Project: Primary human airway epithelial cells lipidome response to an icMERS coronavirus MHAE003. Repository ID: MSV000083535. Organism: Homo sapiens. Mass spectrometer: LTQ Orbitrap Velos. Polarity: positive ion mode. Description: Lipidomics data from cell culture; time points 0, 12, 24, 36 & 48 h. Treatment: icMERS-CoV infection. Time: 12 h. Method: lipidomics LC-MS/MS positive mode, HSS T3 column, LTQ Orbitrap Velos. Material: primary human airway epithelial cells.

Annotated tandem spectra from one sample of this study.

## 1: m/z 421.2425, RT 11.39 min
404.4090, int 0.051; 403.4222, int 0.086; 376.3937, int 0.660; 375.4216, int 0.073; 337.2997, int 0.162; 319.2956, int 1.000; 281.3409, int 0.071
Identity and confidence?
Unknown.

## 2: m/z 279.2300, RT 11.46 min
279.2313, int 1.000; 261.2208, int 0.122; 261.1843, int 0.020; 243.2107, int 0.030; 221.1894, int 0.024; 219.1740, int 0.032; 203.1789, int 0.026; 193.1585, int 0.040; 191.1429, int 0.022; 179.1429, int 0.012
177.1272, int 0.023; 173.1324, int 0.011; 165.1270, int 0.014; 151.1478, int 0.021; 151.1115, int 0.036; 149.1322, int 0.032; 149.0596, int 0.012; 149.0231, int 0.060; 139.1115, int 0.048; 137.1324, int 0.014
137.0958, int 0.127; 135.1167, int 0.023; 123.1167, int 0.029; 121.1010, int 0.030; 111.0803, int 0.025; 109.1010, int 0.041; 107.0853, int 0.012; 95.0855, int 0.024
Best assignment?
Composition C18H31O2+; not identified further.
Fragment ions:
- 95.0855 C7H11+
- 107.0853 C8H11+
- 109.1010 C8H13+
- 111.0803 C7H11O+
- 121.1010 C9H13+
- 123.1167 C9H15+
- 135.1167 C10H15+
- 137.0958 C9H13O+
- 137.1324 C10H17+
- 139.1115 C9H15O+
- 149.1322 C11H17+
- 151.1115 C10H15O+
- 151.1478 C11H19+
- 165.1270 C11H17O+
- 177.1272 C12H17O+
- 179.1429 C12H19O+
- 191.1429 C13H19O+ loss of C5H12O
- 193.1585 C13H21O+ loss of C5H10O
- 203.1789 C15H23+ loss of C3H8O2
- 219.1740 C15H23O+ loss of C3H8O
- 221.1894 C15H25O+ loss of C3H6O
- 243.2107 C18H27+ loss of 2 H2O
- 261.2208 C18H29O+ loss of H2O
- 279.2313 C18H31O2+ precursor

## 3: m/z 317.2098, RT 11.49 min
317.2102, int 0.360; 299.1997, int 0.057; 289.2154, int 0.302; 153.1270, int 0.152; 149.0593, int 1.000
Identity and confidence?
Composition C20H29O3+; not identified further.
Fragment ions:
- 149.0593 C9H9O2+
- 153.1270 C10H17O+
- 289.2154 C19H29O2+ loss of CO
- 299.1997 C20H27O2+ loss of H2O
- 317.2102 C20H29O3+ precursor

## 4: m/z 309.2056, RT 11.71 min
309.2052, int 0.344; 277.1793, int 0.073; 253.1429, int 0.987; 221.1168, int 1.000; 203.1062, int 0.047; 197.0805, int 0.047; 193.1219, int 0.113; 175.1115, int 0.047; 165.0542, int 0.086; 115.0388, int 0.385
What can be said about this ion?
Composition C18H29O4+; not identified further.
Fragment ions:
- 115.0388 C5H7O3+
- 165.0542 C9H9O3+
- 175.1115 C12H15O+
- 193.1219 C12H17O2+
- 197.0805 C10H13O4+
- 221.1168 C13H17O3+ loss of C5H12O
- 253.1429 C14H21O4+ loss of C4H8
- 277.1793 C17H25O3+ loss of CH4O
- 309.2052 C18H29O4+ precursor

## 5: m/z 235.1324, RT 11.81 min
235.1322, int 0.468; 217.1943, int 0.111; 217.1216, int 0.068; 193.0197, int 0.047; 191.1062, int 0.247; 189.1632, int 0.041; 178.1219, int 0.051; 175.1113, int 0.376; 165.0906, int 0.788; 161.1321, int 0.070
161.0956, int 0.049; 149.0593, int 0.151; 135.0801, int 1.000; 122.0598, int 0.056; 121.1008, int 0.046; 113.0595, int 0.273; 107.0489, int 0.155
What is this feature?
Composition C14H19O3+; not identified further.
Fragment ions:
- 107.0489 C7H7O+
- 113.0595 C6H9O2+
- 121.1008 C9H13+
- 135.0801 C9H11O+
- 149.0593 C9H9O2+ loss of C5H10O
- 161.0956 C11H13O+ loss of C3H6O2
- 161.1321 C12H17+ loss of C2H2O3
- 165.0906 C10H13O2+ loss of C4H6O
- 175.1113 C12H15O+ loss of C2H4O2
- 191.1062 C12H15O2+ loss of C2H4O
- 217.1216 C14H17O2+ loss of H2O
- 235.1322 C14H19O3+ precursor

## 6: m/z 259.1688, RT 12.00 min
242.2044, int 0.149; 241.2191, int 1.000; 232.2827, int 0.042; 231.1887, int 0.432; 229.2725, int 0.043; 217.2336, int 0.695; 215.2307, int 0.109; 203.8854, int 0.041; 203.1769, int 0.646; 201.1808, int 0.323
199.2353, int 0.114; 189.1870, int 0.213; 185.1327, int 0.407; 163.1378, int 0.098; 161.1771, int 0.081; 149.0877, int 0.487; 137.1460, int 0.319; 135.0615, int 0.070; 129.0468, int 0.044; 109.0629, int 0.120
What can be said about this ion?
Unknown.

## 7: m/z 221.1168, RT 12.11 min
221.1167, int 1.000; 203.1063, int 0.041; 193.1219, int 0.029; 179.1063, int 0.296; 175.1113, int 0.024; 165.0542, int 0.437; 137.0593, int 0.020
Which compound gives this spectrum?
Composition C13H17O3+; not identified further.
Fragment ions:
- 137.0593 C8H9O2+ loss of C5H8O
- 165.0542 C9H9O3+ loss of C4H8
- 175.1113 C12H15O+ loss of CH2O2
- 179.1063 C11H15O2+ loss of C2H2O
- 193.1219 C12H17O2+ loss of CO
- 203.1063 C13H15O2+ loss of H2O
- 221.1167 C13H17O3+ precursor

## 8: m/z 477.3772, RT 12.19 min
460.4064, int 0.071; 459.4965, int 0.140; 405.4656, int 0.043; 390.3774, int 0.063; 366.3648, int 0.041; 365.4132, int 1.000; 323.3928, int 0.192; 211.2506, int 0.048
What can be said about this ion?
No annotation.

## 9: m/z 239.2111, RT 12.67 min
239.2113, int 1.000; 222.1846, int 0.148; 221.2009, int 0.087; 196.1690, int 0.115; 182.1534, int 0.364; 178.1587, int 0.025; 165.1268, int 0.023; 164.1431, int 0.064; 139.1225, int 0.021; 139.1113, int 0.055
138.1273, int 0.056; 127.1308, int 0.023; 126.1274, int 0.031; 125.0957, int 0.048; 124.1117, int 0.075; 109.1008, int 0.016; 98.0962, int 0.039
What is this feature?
C14H27N2O+; most likely C14H26N2O as [M+H]+. No structure assigned.
Fragment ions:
- 98.0962 C6H12N+
- 109.1008 C8H13+
- 124.1117 C8H14N+
- 125.0957 C8H13O+
- 126.1274 C8H16N+
- 138.1273 C9H16N+
- 139.1113 C9H15O+
- 139.1225 C8H15N2+
- 164.1431 C11H18N+ loss of C3H9NO
- 165.1268 C11H17O+ loss of C3H10N2
- 178.1587 C12H20N+ loss of C2H7NO
- 182.1534 C11H20NO+ loss of C3H7N
- 196.1690 C12H22NO+ loss of C2H5N
- 221.2009 C14H25N2+ loss of H2O
- 222.1846 C14H24NO+ loss of NH3
- 239.2113 C14H27N2O+ precursor

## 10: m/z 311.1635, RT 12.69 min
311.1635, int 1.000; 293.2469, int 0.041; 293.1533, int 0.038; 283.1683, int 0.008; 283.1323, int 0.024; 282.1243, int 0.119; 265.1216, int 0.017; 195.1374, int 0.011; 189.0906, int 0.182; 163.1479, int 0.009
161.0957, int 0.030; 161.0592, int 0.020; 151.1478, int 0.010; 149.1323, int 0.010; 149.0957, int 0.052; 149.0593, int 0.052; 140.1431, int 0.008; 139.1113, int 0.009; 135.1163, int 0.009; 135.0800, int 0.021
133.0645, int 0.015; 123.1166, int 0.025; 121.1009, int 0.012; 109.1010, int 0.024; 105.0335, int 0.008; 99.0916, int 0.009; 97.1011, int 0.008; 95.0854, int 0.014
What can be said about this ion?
Composition C20H23O3+; not identified further.
Fragment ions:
- 95.0854 C7H11+
- 97.1011 C7H13+
- 105.0335 C7H5O+
- 109.1010 C8H13+
- 121.1009 C9H13+
- 123.1166 C9H15+
- 133.0645 C9H9O+
- 135.0800 C9H11O+
- 135.1163 C10H15+
- 139.1113 C9H15O+
- 149.0593 C9H9O2+
- 149.0957 C10H13O+
- 149.1323 C11H17+
- 161.0592 C10H9O2+
- 161.0957 C11H13O+
- 163.1479 C12H19+
- 189.0906 C12H13O2+
- 195.1374 C12H19O2+
- 265.1216 C18H17O2+ loss of C2H6O
- 282.1243 C18H18O3+•
- 283.1323 C18H19O3+ loss of C2H4
- 283.1683 C19H23O2+ loss of CO
- 293.1533 C20H21O2+ loss of H2O
- 311.1635 C20H23O3+ precursor

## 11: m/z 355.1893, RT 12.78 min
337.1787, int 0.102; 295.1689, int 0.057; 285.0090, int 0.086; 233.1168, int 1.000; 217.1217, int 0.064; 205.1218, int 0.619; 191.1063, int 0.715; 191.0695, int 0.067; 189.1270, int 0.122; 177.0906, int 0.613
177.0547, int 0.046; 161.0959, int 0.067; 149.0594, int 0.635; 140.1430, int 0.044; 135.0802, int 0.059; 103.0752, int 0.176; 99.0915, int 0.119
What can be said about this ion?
Composition C22H27O4+; not identified further.
Fragment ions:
- 103.0752 C5H11O2+
- 135.0802 C9H11O+
- 149.0594 C9H9O2+
- 161.0959 C11H13O+
- 177.0547 C10H9O3+
- 177.0906 C11H13O2+
- 189.1270 C13H17O+
- 191.0695 C11H11O3+
- 191.1063 C12H15O2+
- 205.1218 C13H17O2+
- 217.1217 C14H17O2+
- 233.1168 C14H17O3+
- 295.1689 C20H23O2+ loss of C2H4O2
- 337.1787 C22H25O3+ loss of H2O

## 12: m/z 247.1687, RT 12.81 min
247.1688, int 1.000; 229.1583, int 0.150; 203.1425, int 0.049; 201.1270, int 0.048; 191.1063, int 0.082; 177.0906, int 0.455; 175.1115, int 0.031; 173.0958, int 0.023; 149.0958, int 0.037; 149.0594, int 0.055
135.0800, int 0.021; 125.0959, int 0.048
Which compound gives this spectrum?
Composition C16H23O2+; not identified further.
Fragment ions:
- 125.0959 C8H13O+
- 135.0800 C9H11O+
- 149.0594 C9H9O2+ loss of C7H14
- 149.0958 C10H13O+ loss of C6H10O
- 173.0958 C12H13O+ loss of C4H10O
- 175.1115 C12H15O+ loss of C4H8O
- 177.0906 C11H13O2+ loss of C5H10
- 191.1063 C12H15O2+ loss of C4H8
- 201.1270 C14H17O+ loss of C2H6O
- 203.1425 C14H19O+ loss of C2H4O
- 229.1583 C16H21O+ loss of H2O
- 247.1688 C16H23O2+ precursor

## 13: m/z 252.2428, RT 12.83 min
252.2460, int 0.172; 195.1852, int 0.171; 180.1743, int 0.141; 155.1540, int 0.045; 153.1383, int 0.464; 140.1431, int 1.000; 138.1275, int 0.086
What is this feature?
C15H30N3+; most likely C15H29N3 as [M+H]+. No structure assigned.
Fragment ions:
- 138.1275 C9H16N+
- 140.1431 C9H18N+
- 153.1383 C9H17N2+ loss of C6H13N
- 155.1540 C9H19N2+ loss of C6H11N
- 180.1743 C12H22N+ loss of C3H8N2
- 195.1852 C12H23N2+ loss of C3H7N

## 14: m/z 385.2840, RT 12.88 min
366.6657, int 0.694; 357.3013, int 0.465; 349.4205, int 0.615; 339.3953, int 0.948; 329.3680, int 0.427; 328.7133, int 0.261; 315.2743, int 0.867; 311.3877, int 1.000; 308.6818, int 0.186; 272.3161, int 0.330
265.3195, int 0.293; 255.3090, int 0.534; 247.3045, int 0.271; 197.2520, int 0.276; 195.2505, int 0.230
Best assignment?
Unknown.

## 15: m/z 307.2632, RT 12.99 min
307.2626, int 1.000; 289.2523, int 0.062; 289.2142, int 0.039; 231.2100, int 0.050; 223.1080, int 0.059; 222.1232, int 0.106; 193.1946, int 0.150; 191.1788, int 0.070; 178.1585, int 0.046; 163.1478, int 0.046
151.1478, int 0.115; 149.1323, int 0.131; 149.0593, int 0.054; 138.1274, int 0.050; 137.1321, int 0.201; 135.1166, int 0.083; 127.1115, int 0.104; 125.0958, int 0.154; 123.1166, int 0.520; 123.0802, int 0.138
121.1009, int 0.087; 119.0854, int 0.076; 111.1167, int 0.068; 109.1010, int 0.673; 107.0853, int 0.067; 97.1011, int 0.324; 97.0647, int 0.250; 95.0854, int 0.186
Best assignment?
C20H35O2+; most likely C20H34O2 as [M+H]+. No structure assigned.
Fragment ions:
- 95.0854 C7H11+
- 97.0647 C6H9O+
- 97.1011 C7H13+
- 107.0853 C8H11+
- 109.1010 C8H13+
- 111.1167 C8H15+
- 119.0854 C9H11+
- 121.1009 C9H13+
- 123.0802 C8H11O+
- 123.1166 C9H15+
- 125.0958 C8H13O+
- 127.1115 C8H15O+
- 135.1166 C10H15+
- 137.1321 C10H17+
- 149.1323 C11H17+
- 151.1478 C11H19+
- 163.1478 C12H19+
- 191.1788 C14H23+
- 193.1946 C14H25+
- 231.2100 C17H27+ loss of C3H8O2
- 289.2523 C20H33O+ loss of H2O
- 307.2626 C20H35O2+ precursor

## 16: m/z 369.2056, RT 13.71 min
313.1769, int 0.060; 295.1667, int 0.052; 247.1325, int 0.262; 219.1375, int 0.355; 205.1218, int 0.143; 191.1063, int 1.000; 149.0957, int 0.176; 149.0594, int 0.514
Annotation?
Composition C23H29O4+; not identified further. Class: Organooxygen compounds.
Fragment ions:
- 149.0594 C9H9O2+
- 149.0957 C10H13O+
- 191.1063 C12H15O2+
- 205.1218 C13H17O2+
- 219.1375 C14H19O2+
- 247.1325 C15H19O3+
- 295.1667 C20H23O2+ loss of C3H6O2
- 313.1769 C20H25O3+ loss of C3H4O

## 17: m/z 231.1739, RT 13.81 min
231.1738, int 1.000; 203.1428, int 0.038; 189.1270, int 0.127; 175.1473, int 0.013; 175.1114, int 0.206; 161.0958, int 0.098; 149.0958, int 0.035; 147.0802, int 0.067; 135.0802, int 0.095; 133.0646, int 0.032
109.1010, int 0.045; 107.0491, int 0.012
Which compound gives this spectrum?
Composition C16H23O+; not identified further.
Fragment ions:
- 107.0491 C7H7O+
- 109.1010 C8H13+
- 133.0646 C9H9O+ loss of C7H14
- 135.0802 C9H11O+ loss of C7H12
- 147.0802 C10H11O+ loss of C6H12
- 149.0958 C10H13O+ loss of C6H10
- 161.0958 C11H13O+ loss of C5H10
- 175.1114 C12H15O+ loss of C4H8
- 175.1473 C13H19+ loss of C3H4O
- 189.1270 C13H17O+ loss of C3H6
- 203.1428 C14H19O+ loss of C2H4
- 231.1738 C16H23O+ precursor

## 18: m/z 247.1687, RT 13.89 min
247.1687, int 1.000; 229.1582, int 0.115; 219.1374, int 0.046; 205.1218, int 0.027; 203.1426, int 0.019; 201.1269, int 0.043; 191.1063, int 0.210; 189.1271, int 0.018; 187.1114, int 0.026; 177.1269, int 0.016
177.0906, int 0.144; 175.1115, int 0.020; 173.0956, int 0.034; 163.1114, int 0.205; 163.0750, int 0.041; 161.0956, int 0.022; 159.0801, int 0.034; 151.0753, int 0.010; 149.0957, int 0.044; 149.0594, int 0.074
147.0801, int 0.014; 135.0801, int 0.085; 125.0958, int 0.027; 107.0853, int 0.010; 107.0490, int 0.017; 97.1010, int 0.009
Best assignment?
Composition C16H23O2+; not identified further.
Fragment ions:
- 97.1010 C7H13+
- 107.0490 C7H7O+
- 107.0853 C8H11+
- 125.0958 C8H13O+
- 135.0801 C9H11O+
- 147.0801 C10H11O+
- 149.0594 C9H9O2+ loss of C7H14
- 149.0957 C10H13O+ loss of C6H10O
- 151.0753 C9H11O2+ loss of C7H12
- 159.0801 C11H11O+ loss of C5H12O
- 161.0956 C11H13O+ loss of C5H10O
- 163.0750 C10H11O2+ loss of C6H12
- 163.1114 C11H15O+ loss of C5H8O
- 173.0956 C12H13O+ loss of C4H10O
- 175.1115 C12H15O+ loss of C4H8O
- 177.0906 C11H13O2+ loss of C5H10
- 177.1269 C12H17O+ loss of C4H6O
- 187.1114 C13H15O+ loss of C3H8O
- 189.1271 C13H17O+ loss of C3H6O
- 191.1063 C12H15O2+ loss of C4H8
- 201.1269 C14H17O+ loss of C2H6O
- 203.1426 C14H19O+ loss of C2H4O
- 205.1218 C13H17O2+ loss of C3H6
- 219.1374 C14H19O2+ loss of C2H4
- 229.1582 C16H21O+ loss of H2O
- 247.1687 C16H23O2+ precursor

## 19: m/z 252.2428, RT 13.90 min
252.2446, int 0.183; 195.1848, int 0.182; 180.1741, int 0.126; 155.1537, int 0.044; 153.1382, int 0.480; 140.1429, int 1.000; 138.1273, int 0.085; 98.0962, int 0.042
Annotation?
C15H30N3+; most likely C15H29N3 as [M+H]+. No structure assigned.
Fragment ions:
- 98.0962 C6H12N+
- 138.1273 C9H16N+
- 140.1429 C9H18N+
- 153.1382 C9H17N2+ loss of C6H13N
- 155.1537 C9H19N2+ loss of C6H11N
- 180.1741 C12H22N+ loss of C3H8N2
- 195.1848 C12H23N2+ loss of C3H7N
- 252.2446 C15H30N3+ precursor

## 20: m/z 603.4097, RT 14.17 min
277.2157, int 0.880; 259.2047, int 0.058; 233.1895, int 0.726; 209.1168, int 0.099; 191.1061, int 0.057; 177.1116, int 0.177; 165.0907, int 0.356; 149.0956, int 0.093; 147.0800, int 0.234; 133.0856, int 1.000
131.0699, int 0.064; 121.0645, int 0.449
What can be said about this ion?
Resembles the [M+H]+ spectrum of Nonoxynol-9 (CCCCCCCCCc1ccc(OCCOCCOCCOCCOCCOCCOCCOCCOCCO)cc1, m/z 617.4259); the precursor differs by -CH2. (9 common, 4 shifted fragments) That gives C32H58O10 ([M+H]+). Reads as one CH2 fewer (demethylated form or lower homolog). The link is tentative.
Fragment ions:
- 121.0645 C8H9O+
- 133.0856 C6H13O3+
- 147.0800 C10H11O+
- 165.0907 C10H13O2+
- 177.1116 C8H17O4+
- 209.1168 C12H17O3+
- 233.1895 C16H25O+
- 277.2157 C18H29O2+
